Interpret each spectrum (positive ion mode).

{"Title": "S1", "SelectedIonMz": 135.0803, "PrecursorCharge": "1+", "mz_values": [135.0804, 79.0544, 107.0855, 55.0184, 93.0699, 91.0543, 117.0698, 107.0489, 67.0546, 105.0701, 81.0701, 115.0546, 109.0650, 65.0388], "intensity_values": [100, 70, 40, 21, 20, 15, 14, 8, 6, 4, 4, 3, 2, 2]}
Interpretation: Composition C9H11O+; not identified further. (p = 1.00). Retention time: 4.6 min.

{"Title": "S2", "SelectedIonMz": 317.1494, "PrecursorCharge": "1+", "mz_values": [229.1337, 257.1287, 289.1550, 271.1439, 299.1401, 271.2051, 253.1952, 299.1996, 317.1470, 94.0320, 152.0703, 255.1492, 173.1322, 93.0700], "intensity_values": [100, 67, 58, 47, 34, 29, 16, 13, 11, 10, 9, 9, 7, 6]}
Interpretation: C17H21N2O4+; most likely C17H20N2O4 as [M+H]+. No structure assigned. Class: Tetrapyrroles and derivatives. (p = 0.83). Retention time: 4.3 min.
Structure candidates for C17H20N2O4 [M+H]+, most likely first: CCC1=C(C)C(=O)NC1=Cc1[nH]c(C=O)c(CCC(=O)O)c1C (in silico) 0.11 | CCC1=C(C)C(=Cc2[nH]c(C=O)c(CCC(=O)O)c2C)NC1=O (in silico) 0.05 | something else 0.84

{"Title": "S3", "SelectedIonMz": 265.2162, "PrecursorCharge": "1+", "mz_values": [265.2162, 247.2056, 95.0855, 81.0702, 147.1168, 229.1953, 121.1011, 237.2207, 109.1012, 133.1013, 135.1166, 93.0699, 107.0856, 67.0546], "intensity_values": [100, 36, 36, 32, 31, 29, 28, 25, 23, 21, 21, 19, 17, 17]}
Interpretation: Composition C17H29O2+; not identified further. (p = 0.99). Retention time: 4.8 min.

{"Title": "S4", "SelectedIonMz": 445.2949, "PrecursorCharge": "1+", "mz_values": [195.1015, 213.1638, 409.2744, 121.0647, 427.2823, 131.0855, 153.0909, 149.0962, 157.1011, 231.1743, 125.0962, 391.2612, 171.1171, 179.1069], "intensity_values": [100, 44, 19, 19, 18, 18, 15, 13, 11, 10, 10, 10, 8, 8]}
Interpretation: Composition C27H41O5+; not identified further. (p = 0.99). Retention time: 4.4 min.

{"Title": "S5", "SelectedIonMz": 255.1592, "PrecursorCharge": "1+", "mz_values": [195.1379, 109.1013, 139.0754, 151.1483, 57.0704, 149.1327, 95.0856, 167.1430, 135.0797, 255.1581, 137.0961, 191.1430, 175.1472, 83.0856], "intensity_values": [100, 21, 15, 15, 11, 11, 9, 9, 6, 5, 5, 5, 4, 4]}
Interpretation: C14H23O4+; most likely C14H22O4 as [M+H]+. No structure assigned. (p = 0.90). Retention time: 4.8 min.

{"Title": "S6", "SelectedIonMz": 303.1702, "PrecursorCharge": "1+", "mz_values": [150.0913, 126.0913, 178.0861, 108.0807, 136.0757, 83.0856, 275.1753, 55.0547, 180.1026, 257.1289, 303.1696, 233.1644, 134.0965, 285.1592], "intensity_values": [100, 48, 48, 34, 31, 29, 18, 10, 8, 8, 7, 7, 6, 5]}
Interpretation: Composition C17H23N2O3+; not identified further. (p = 0.99). Retention time: 3.7 min.

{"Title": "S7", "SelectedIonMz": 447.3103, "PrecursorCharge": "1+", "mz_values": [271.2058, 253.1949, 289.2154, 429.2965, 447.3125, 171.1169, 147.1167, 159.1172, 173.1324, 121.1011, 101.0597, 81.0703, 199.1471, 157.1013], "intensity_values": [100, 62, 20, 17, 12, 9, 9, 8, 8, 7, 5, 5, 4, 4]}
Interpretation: Composition C27H43O5+; not identified further. (p = 1.00). Retention time: 4.8 min.

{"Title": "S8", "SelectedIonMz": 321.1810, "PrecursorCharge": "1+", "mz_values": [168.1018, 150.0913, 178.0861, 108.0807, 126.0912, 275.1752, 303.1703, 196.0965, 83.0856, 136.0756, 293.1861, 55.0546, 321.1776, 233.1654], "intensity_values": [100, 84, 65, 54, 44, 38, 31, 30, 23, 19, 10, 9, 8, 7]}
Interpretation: C17H25N2O4+; most likely C17H24N2O4 as [M+H]+. No structure assigned. (p = 0.92). Retention time: 3.7 min.

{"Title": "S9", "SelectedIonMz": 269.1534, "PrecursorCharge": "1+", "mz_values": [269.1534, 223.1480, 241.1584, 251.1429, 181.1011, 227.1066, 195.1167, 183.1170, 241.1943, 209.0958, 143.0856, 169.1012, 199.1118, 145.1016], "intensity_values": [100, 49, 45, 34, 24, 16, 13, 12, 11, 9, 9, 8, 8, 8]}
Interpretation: Composition C18H21O2+; not identified further. (p = 1.00). Retention time: 3.8 min.

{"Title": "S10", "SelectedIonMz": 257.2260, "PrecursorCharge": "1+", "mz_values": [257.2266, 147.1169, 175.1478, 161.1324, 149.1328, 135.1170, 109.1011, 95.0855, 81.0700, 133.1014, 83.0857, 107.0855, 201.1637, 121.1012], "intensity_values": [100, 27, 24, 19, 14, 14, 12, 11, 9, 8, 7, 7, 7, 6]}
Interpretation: Composition C19H29+; not identified further. (p = 1.00). Retention time: 4.8 min.
Structure candidates, most likely first: Androstane-3,17-diol, CC12CCC3C(CCC4CC(O)CCC43C)C1CCC2O as [M+H-2H2O]+ 0.12 | CC12CCCC1C1CC=C3CC(O)CCC3(C)C1CC2 as [M+H-H2O]+ 0.09 | CC12CCCC=C1CCC1C2CCC2(C)C(O)CCC12 as [M+H-H2O]+ 0.09 | something else 0.70

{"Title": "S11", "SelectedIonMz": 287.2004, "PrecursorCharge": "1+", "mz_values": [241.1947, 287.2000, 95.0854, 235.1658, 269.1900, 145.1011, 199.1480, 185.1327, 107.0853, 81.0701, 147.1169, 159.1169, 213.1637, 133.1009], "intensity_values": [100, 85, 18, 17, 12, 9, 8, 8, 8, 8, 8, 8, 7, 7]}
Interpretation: Composition C19H27O2+; not identified further. (p = 1.00). Retention time: 3.7 min.

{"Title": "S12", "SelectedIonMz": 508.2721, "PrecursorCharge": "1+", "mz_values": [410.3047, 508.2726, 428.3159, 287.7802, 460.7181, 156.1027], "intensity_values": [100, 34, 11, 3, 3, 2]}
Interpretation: Composition C27H42NO6S+; not identified further. Class: Steroids and steroid derivatives. (p = 0.95). Retention time: 4.0 min.

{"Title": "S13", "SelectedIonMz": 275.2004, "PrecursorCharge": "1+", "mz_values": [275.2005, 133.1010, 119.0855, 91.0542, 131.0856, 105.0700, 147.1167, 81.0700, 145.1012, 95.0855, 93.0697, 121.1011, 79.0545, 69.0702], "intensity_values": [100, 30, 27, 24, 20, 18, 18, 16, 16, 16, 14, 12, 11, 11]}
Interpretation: Composition C18H27O2+; not identified further. Class: Fatty Acyls. (p = 1.00). Retention time: 4.3 min.

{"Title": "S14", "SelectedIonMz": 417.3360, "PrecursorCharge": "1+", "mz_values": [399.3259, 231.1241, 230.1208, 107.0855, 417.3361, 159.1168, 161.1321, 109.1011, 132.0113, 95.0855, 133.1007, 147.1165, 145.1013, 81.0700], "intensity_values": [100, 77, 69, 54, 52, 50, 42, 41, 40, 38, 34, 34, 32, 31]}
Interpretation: Composition C27H45O3+; not identified further. (p = 1.00). Retention time: 4.5 min.
Structure candidates for C27H44O3 [M+H]+, most likely first: Secalciferol, C=C1CCC(O)CC1=CC=C1CCCC2(C)C1CCC2C(C)CCC(O)C(C)(C)O 0.18 | CC(=C1C(O)CC2C3CCC4CC(O)CCC4(C)C3CCC12C)C1CCC(C)CO1 0.07 | C=C1CCC(O)CC1=CC=C1CCCC2(C)C1CCC2C(C)CCCC(C)(O)CO 0.07 | CC1=C(CCC(C)CO)OC2CC3C4CCC5CC(O)CCC5(C)C4CCC3(C)C12 0.05 | 20S,24S-dihydroxycholecalciferol, C=C1CCC(O)CC1=CC=C1CCCC2(C)C1CCC2C(C)(O)CCC(O)C(C)C 0.05 | something else 0.58

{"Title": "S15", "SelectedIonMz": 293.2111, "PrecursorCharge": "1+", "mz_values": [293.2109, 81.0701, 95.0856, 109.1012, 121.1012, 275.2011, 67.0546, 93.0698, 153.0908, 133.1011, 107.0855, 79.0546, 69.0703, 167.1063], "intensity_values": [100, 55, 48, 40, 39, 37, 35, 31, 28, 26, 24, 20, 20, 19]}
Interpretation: Composition C18H29O3+; not identified further. Class: Fatty Acyls. (p = 1.00). Retention time: 4.3 min.

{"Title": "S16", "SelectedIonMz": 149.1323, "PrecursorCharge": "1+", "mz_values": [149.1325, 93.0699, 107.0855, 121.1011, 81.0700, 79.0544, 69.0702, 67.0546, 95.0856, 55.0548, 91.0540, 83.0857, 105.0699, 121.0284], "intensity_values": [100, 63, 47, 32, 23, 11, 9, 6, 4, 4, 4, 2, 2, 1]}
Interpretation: Composition C11H17+; not identified further. (p = 1.00). Retention time: 4.5 min.

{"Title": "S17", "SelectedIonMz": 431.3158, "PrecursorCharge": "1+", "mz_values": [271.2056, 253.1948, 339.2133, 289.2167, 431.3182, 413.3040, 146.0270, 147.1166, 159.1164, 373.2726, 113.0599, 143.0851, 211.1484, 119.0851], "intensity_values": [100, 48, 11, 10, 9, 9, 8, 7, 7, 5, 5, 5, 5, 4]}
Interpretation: Composition C27H43O4+; not identified further. Class: Steroids and steroid derivatives. (p = 1.00). Retention time: 4.4 min.

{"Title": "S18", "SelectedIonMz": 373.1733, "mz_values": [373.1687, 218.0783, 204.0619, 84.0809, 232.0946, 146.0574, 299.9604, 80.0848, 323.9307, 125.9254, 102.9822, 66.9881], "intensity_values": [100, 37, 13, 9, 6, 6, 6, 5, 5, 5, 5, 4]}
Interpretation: Unassigned. Retention time: 3.7 min.

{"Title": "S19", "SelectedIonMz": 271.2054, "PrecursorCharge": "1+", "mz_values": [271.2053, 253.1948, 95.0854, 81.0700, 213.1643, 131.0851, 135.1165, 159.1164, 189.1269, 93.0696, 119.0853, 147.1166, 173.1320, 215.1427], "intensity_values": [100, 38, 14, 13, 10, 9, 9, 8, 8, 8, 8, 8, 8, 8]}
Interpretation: Composition C19H27O+; not identified further. Class: Steroids and steroid derivatives. (p = 1.00). Retention time: 4.0 min.

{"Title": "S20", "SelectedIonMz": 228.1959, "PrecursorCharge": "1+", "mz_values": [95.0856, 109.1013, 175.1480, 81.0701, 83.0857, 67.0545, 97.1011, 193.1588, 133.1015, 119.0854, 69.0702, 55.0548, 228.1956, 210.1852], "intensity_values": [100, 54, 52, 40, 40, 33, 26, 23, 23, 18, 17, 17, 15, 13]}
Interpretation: Composition C13H26NO2+; not identified further. Class: Fatty Acyls. (p = 1.00). Retention time: 4.8 min.

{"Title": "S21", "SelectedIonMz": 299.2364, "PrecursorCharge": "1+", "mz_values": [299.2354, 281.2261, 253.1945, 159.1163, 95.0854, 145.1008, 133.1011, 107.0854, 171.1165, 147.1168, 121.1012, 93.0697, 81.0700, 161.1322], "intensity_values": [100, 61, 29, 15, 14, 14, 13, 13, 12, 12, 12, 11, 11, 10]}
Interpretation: Composition C21H31O+; not identified further. Class: Steroids and steroid derivatives. (p = 1.00). Retention time: 3.9 min.

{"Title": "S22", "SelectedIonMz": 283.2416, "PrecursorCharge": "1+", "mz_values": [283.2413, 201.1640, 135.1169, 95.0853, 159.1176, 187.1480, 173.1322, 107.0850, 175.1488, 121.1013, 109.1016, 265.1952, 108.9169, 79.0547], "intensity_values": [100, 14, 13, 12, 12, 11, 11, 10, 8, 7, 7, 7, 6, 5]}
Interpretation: Composition C21H31+; not identified further. (p = 0.93). Retention time: 4.3 min.
Structure candidates for C21H34O2 [M+H-2H2O]+, most likely first: C=CC1CCC2C3C(O)CC4CC(O)CCC4(C)C3CCC12C 0.07 | C=CC1CCC2C3CCC4CC(O)CCC4(C)C3CC(O)C12C 0.04 | something else 0.89

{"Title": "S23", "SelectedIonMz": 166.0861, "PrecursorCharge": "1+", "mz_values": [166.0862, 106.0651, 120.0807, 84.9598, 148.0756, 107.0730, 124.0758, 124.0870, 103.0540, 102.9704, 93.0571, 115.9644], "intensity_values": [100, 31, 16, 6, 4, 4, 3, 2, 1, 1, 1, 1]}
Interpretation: C9H12NO2+; most likely C9H11NO2 as [M+H]+. No structure assigned. (p = 0.91). Retention time: 4.5 min.
Structure candidates for C9H11NO2 [M+H]+, most likely first: 3-(4-Aminophenyl)propionic acid, Nc1ccc(CCC(=O)O)cc1 0.42 | 3-(3-aminophenyl)propanoic acid, Nc1cccc(CCC(=O)O)c1 0.03 | something else 0.55

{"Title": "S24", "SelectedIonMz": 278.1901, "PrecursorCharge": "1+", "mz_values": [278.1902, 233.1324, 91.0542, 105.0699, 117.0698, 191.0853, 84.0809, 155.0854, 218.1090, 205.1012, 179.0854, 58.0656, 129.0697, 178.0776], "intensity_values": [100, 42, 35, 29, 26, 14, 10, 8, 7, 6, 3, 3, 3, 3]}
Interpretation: Neutral formula C20H23N ([M+H]+); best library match Amitriptyline, SMILES CN(C)CCC=C1c2ccccc2CCc2ccccc21. Compound class: Benzenoids > Dibenzocycloheptenes. Retention time: 4.4 min.

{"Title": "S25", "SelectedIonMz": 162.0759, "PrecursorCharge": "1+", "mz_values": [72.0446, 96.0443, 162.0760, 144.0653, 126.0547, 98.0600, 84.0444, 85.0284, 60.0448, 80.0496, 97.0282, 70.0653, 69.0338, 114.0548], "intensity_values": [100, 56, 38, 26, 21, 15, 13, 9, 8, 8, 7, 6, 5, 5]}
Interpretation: Composition C6H12NO4+; not identified further. Class: Organooxygen compounds. (p = 0.99). Retention time: 4.0 min.

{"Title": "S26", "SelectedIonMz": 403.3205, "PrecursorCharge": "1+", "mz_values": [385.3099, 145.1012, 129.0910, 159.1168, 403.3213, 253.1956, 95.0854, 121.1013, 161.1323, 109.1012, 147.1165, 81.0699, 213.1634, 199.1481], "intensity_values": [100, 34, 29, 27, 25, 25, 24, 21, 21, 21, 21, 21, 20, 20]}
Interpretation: Composition C26H43O3+; not identified further. Class: Steroids and steroid derivatives. (p = 1.00). Retention time: 4.8 min.

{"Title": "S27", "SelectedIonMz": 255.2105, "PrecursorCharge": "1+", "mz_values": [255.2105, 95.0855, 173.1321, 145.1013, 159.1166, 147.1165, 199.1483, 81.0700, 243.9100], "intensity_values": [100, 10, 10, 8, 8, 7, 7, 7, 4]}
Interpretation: Composition C19H27+; not identified further. Class: Steroids and steroid derivatives. (p = 1.00). Retention time: 3.9 min.

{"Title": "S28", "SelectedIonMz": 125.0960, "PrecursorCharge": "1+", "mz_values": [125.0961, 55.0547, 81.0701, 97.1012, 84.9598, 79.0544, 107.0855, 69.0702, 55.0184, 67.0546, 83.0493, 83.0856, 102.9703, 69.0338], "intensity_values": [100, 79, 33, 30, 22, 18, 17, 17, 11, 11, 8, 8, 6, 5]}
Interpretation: Composition C8H13O+; not identified further. Possibly formed in the source. (p = 1.00). Retention time: 4.6 min.

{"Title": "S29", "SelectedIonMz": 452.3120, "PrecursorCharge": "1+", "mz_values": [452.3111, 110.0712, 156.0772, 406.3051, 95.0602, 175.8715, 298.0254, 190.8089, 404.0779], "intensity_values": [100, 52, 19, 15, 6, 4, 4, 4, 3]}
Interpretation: C24H42N3O5+; most likely C24H41N3O5 as [M+H]+. No structure assigned. Class: Carboxylic acids and derivatives. (p = 0.92). Retention time: 4.1 min.
Structure candidates for C24H41N3O5 [M+H]+, most likely first: O=C(O)CCCCCCCCCCCCCCCCC(=O)NC(Cc1cnc[nH]1)C(=O)O (in silico) 0.12 | O=C(CCCCCCCC1OC1CCCCCCCCO)NC(Cc1cnc[nH]1)C(=O)O (in silico) 0.04 | something else 0.84

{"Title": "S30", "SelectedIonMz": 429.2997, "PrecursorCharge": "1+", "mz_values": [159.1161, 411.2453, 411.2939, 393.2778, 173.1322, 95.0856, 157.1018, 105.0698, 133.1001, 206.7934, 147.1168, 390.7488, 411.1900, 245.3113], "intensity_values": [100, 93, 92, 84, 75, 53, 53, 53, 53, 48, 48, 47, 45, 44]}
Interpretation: Composition C27H41O4+; not identified further. (p = 0.99). Retention time: 4.7 min.

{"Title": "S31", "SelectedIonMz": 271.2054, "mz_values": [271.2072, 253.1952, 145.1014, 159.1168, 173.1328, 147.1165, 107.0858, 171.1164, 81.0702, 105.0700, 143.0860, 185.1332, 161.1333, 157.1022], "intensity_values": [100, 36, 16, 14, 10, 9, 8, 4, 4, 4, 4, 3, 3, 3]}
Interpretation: No confident match or formula. Retention time: 4.8 min.

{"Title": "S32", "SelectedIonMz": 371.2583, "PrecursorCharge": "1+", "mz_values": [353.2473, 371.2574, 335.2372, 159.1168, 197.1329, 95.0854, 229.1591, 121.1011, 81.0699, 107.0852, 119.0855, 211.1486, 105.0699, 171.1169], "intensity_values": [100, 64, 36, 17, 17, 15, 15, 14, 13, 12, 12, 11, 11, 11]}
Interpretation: Composition C24H35O3+; not identified further. Class: Steroids and steroid derivatives. (p = 1.00). Retention time: 4.7 min.

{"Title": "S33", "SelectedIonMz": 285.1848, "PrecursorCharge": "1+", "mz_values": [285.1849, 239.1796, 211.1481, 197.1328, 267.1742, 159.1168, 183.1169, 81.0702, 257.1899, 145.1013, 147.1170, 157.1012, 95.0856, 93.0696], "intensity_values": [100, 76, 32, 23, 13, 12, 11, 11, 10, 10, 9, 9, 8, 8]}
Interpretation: Composition C19H25O2+; not identified further. (p = 1.00). Retention time: 4.7 min.

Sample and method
Source given for the study: environmental samples
MS platform: Q Exactive
Method: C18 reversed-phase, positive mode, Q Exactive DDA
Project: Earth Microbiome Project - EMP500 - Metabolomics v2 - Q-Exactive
